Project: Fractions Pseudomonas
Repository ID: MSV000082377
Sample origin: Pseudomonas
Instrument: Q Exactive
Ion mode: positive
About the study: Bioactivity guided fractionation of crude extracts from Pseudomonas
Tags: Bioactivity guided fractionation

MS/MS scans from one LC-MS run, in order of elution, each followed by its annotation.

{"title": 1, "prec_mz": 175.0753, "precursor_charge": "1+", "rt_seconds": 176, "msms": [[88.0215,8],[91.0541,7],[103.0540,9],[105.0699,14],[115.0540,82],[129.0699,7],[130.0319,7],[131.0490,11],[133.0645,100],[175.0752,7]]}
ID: The ion is C11H11O2+.
Assigned peaks: m/z 91.0541 C7H7+; m/z 103.0540 C8H7+; m/z 105.0699 C8H9+; m/z 115.0540 C9H7+; m/z 129.0699 C10H9+; m/z 131.0490 C9H7O+; m/z 133.0645 C9H9O+; m/z 175.0752 precursor

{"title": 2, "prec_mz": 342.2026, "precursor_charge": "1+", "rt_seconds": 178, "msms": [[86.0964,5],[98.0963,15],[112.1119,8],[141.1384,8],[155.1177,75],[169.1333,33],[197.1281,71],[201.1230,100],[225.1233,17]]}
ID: Likely formula C16H27N3O5 ([M+H]+, ion C16H28N3O5+). Likely class: Carboxylic acids and derivatives.
Assigned peaks: m/z 86.0964 C5H12N+; m/z 98.0963 C6H12N+; m/z 112.1119 C7H14N+; m/z 141.1384 C8H17N2+; m/z 155.1177 C8H15N2O+; m/z 169.1333 C9H17N2O+; m/z 197.1281 C10H17N2O2+; m/z 201.1230 C9H17N2O3+; m/z 225.1233 C11H17N2O3+

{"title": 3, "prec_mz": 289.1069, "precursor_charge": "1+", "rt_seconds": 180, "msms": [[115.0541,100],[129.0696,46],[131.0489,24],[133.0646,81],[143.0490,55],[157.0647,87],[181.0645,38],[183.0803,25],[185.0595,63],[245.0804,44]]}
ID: The ion is C16H17O5+.
Assigned peaks: m/z 115.0541 C9H7+; m/z 129.0696 C10H9+; m/z 131.0489 C9H7O+; m/z 133.0646 C9H9O+; m/z 143.0490 C10H7O+; m/z 157.0647 C11H9O+; m/z 181.0645 C13H9O+; m/z 183.0803 C13H11O+; m/z 185.0595 C12H9O2+; m/z 245.0804 C14H13O4+
